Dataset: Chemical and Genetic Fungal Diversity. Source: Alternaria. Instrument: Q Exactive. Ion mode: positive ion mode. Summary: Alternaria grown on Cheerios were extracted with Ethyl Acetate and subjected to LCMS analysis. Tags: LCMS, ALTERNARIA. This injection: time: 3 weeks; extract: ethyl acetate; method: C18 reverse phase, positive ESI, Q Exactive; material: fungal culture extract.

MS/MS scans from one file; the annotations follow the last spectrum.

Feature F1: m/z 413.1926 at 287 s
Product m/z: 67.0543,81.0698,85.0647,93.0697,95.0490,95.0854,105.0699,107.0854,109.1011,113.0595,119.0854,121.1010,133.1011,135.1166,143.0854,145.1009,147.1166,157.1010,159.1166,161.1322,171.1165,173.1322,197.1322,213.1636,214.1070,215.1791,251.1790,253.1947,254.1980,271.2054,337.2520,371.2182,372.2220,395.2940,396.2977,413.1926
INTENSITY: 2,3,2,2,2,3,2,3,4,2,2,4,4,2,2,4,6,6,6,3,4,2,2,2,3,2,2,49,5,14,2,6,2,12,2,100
assignment: C5H7+,C6H9+,C5H9O+,C7H9+,-,C7H11+,-,C8H11+,C8H13+,C6H9O2+,C9H11+,-,C10H13+,-,-,C11H13+,C11H15+,C12H13+,C12H15+,C12H17+,C13H15+,C13H17+,C15H17+,-,-,C16H23+ loss of C6H7NaO6,C19H23+ loss of C3H7NaO6,C19H25+ loss of C3H5NaO6,-,C19H27O+ loss of C3H3NaO5,-,-,-,-,-,C22H30NaO6+ precursor
Feature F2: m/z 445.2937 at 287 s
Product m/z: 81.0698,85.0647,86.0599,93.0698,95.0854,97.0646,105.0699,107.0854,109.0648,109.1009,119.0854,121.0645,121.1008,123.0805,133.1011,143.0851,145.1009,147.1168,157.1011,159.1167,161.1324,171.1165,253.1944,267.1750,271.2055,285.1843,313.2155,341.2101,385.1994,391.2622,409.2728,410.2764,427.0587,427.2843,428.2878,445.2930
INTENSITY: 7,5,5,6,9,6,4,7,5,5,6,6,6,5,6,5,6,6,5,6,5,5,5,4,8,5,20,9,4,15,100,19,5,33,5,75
assignment: C6H9+,C5H9O+,-,C7H9+,C7H11+,C6H9O+,C8H9+,C8H11+,C7H9O+,C8H13+,C9H11+,C8H9O+,-,C8H11O+,C10H13+,C11H11+,C11H13+,C11H15+,C12H13+,C12H15+,C12H17+,C13H15+,C19H25+ loss of C8H16O5,C19H23O+ loss of C8H18O4,C19H27O+ loss of C8H14O4,C19H25O2+ loss of C8H16O3,C21H29O2+ loss of C6H12O3,C22H29O3+ loss of C5H12O2,-,C27H35O2+ loss of 3 H2O,C27H37O3+ loss of 2 H2O,-,-,C27H39O4+ loss of H2O,-,C27H41O5+ precursor
Feature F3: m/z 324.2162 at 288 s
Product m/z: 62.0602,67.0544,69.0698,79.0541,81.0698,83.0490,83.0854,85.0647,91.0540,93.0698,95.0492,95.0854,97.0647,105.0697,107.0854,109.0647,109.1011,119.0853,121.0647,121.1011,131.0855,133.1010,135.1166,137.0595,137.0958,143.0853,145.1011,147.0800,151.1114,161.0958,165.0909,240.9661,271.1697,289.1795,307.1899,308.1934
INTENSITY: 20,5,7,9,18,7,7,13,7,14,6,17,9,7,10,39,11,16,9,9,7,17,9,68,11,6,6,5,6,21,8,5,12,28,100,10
assignment: -,C5H7+,C5H9+,C6H7+,C6H9+,C5H7O+,C6H11+,C5H9O+,C7H7+,C7H9+,C6H7O+,C7H11+,C6H9O+,C8H9+,C8H11+,C7H9O+,C8H13+,C9H11+,C8H9O+,-,C10H11+ loss of C8H19NO4,C10H13+ loss of C8H17NO4,C10H15+ loss of C8H15NO4,C8H9O2+ loss of C10H21NO2,C9H13O+ loss of C9H17NO3,C11H11+ loss of C7H19NO4,C11H13+ loss of C7H17NO4,C10H11O+ loss of C8H19NO3,C10H15O+ loss of C8H15NO3,C11H13O+ loss of C7H17NO3,C10H13O2+ loss of C8H17NO2,-,C18H23O2+ loss of 2 H2O + NH3,C18H25O3+ loss of H2O + NH3,C18H27O4+ loss of NH3,-
Feature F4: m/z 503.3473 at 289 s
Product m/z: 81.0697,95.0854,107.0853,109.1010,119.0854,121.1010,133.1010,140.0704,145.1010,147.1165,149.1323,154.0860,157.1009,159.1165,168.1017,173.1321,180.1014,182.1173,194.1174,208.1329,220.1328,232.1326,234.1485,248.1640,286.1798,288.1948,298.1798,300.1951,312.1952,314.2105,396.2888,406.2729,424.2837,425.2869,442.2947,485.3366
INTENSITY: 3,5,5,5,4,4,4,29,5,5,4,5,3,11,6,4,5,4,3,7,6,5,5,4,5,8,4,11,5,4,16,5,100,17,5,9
assignment: -,C7H11+,C8H11+,C8H13+,C9H11+,-,-,C7H10NO2+,C11H13+,C11H15+,-,C8H12NO2+,-,C12H15+,C9H14NO2+,-,C10H14NO2+,C10H16NO2+,-,C12H18NO2+,C13H18NO2+,C14H18NO2+,C14H20NO2+,-,C18H24NO2+,C18H26NO2+,-,C19H26NO2+,C20H26NO2+ loss of C9H21NO3,-,C26H38NO2+ loss of C3H9NO3,C27H36NO2+ loss of C2H11NO3,C27H38NO3+ loss of C2H9NO2,-,C27H40NO4+ loss of C2H7NO,C29H45N2O4+ loss of H2O
Feature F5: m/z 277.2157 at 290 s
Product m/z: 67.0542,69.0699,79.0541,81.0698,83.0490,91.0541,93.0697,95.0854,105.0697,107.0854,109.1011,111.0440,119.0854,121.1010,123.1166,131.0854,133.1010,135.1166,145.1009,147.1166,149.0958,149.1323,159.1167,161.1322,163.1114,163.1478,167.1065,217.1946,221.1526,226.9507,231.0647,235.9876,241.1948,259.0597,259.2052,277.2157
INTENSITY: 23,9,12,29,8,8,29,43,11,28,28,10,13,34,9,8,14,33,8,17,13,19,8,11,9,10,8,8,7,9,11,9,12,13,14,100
assignment: C5H7+,C5H9+,C6H7+ loss of C12H22O2,C6H9+ loss of C12H20O2,C5H7O+ loss of C13H22O,C7H7+ loss of C11H22O2,C7H9+ loss of C11H20O2,C7H11+ loss of C11H18O2,C8H9+ loss of C10H20O2,C8H11+ loss of C10H18O2,C8H13+ loss of C10H16O2,C6H7O2+ loss of C12H22,C9H11+ loss of C9H18O2,-,C9H15+ loss of C9H14O2,C10H11+ loss of C8H18O2,C10H13+ loss of C8H16O2,C10H15+ loss of C8H14O2,C11H13+ loss of C7H16O2,C11H15+ loss of C7H14O2,C10H13O+ loss of C8H16O,C11H17+ loss of C7H12O2,C12H15+ loss of C6H14O2,C12H17+ loss of C6H12O2,C11H15O+ loss of C7H14O,C12H19+ loss of C6H10O2,C10H15O2+ loss of C8H14,C16H25+ loss of C2H4O2,C14H21O2+ loss of C4H8,-,-,-,C18H25+ loss of 2 H2O,-,C18H27O+ loss of H2O,C18H29O2+ precursor

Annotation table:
F1 (413.1926): C22H30NaO6+; most likely C22H30O6 as [M+Na]+. No structure assigned.
F2 (445.2937): Ion formula C27H41O5+; adduct and structure open.
F3 (324.2162): Ion formula C18H30NO4+; adduct and structure open.
F4 (503.3473): Ion formula C29H47N2O5+; adduct and structure open.
F5 (277.2157): Ion formula C18H29O2+; adduct and structure open.
